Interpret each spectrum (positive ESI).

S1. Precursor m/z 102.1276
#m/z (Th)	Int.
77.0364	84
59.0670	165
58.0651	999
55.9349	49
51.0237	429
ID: Likely formula C6H15N ([M+H]+, ion C6H16N+). Likely class: Organonitrogen compounds. RT = 3.7 min.
Fragment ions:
- 58.0651 C3H8N+ (C3H8 lost)
Possible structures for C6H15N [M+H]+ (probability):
- 0.38 Triethylamine, CCN(CC)CC
- 0.10 Dipropylamine, CCCNCCC
- 0.09 1,3-Dimethylbutylamine, CC(C)CC(C)N
- 0.08 N,N-dimethylbutylamine, CCCCN(C)C
- 0.07 hexylamine, CCCCCCN
- 0.28 other

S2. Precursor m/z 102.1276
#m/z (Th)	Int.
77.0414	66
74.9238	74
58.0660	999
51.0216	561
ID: Likely formula C6H15N ([M+H]+, ion C6H16N+). Likely class: Organonitrogen compounds. RT = 3.7 min.
Fragment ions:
- 58.0660 C3H8N+ (C3H8 lost)
Possible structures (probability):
- 0.40 Triethylamine, CCN(CC)CC as [M+H]+
- 0.22 trimethyl(propyl)azanium, CCC[N+](C)(C)C as [M]+
- 0.05 N,N-dimethylbutylamine, CCCCN(C)C as [M+H]+
- 0.04 diethyl(dimethyl)azanium, CC[N+](C)(C)CC as [M]+
- 0.29 other

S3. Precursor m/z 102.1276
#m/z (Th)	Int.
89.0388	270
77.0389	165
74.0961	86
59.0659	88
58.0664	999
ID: Likely formula C6H15N ([M+H]+, ion C6H16N+). Likely class: Organonitrogen compounds. RT = 3.7 min.
Fragment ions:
- 74.0961 C4H12N+ (C2H4 lost)
- 58.0664 C3H8N+ (C3H8 lost)
Possible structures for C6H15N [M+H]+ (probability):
- 0.38 Triethylamine, CCN(CC)CC
- 0.11 hexylamine, CCCCCCN
- 0.10 1,3-Dimethylbutylamine, CC(C)CC(C)N
- 0.41 other

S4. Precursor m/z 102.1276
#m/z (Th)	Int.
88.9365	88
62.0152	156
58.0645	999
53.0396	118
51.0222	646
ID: Likely formula C6H15N ([M+H]+, ion C6H16N+). Likely class: Organonitrogen compounds. RT = 3.7 min.
Fragment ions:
- 58.0645 C3H8N+ (C3H8 lost)
Possible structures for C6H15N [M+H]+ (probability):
- 0.35 Triethylamine, CCN(CC)CC
- 0.09 N,N-dimethylbutylamine, CCCCN(C)C
- 0.07 1,3-Dimethylbutylamine, CC(C)CC(C)N
- 0.49 other

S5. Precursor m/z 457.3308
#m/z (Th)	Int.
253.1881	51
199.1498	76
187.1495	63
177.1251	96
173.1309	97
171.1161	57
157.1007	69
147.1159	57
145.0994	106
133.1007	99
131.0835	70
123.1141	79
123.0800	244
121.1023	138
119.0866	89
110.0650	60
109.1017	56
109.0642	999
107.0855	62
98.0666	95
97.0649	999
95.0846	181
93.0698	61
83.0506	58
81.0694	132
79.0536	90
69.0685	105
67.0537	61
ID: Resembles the [M+H]+ spectrum of testosterone 4-methylvalerate (CC(C)CCC(=O)OC1CCC2C3CCC4=CC(=O)CCC4(C)C3CCC12C, m/z 387.2894); the precursor differs by +C4H6O. That gives C29H44O4 ([M+H]+). The link is tentative. RT = 3.8 min.
Fragment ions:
- 187.1495 C14H19+
- 173.1309 C13H17+
- 171.1161 C13H15+
- 157.1007 C12H13+
- 147.1159 C11H15+
- 133.1007 C10H13+
- 123.0800 C8H11O+
- 121.1023 C9H13+
- 119.0866 C9H11+
- 109.0642 C7H9O+
- 107.0855 C8H11+
- 97.0649 C6H9O+
- 95.0846 C7H11+
- 93.0698 C7H9+
- 81.0694 C6H9+
- 79.0536 C6H7+
- 69.0685 C5H9+
- 67.0537 C5H7+

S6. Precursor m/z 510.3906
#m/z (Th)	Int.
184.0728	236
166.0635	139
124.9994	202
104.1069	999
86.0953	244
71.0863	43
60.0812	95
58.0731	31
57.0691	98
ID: [M+H]+ of C26H56NO6P. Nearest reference: LPC O-18:0; the fit is partial. Branching and the place of the chain on the backbone are not determined. Compound class: ether lysophosphatidylcholine. RT = 3.8 min.
Fragment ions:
- 184.0728 C5H15NO4P+
- 124.9994 C2H6O4P+
- 104.1069 C5H14NO+
- 86.0953 C5H12N+
- 71.0863 C5H11+
- 60.0812 C3H10N+
- 57.0691 C4H9+

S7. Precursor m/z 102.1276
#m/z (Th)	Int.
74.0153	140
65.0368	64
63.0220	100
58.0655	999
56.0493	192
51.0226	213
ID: Likely formula C6H15N ([M+H]+, ion C6H16N+). Likely class: Organonitrogen compounds. RT = 3.8 min.
Fragment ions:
- 58.0655 C3H8N+ (C3H8 lost)
Possible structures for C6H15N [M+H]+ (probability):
- 0.43 Triethylamine, CCN(CC)CC
- 0.08 N,N-dimethylbutylamine, CCCCN(C)C
- 0.06 Dipropylamine, CCCNCCC
- 0.43 other

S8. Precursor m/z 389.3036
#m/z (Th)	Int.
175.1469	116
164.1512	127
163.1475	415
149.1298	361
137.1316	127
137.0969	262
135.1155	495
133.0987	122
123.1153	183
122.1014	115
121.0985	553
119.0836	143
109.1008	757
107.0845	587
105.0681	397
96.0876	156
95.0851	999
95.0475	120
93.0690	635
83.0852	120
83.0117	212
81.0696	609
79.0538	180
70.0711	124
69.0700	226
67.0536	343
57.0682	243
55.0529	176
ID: Composition C25H41O3+; not identified further. Likely class: Prenol lipids. RT = 3.8 min.
Fragment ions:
- 175.1469 C13H19+
- 163.1475 C12H19+
- 137.1316 C10H17+
- 137.0969 C9H13O+
- 135.1155 C10H15+
- 123.1153 C9H15+
- 109.1008 C8H13+
- 107.0845 C8H11+
- 95.0851 C7H11+
- 95.0475 C6H7O+
- 93.0690 C7H9+
- 83.0852 C6H11+
- 83.0117 C4H3O2+
- 81.0696 C6H9+
- 79.0538 C6H7+
- 69.0700 C5H9+
- 67.0536 C5H7+
- 55.0529 C4H7+

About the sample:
Organism listed for the study: Marine sponges, algae and tunicates
Preparation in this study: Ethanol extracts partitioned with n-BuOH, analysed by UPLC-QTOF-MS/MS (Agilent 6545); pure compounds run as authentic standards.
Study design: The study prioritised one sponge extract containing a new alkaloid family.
Extract: n-BuOH partition of EtOH extract
Method: UPLC-QTOF MS/MS, Agilent 6545
Material: marine sponge n-BuOH extract
Data set: Marine Specimens Lab
MassIVE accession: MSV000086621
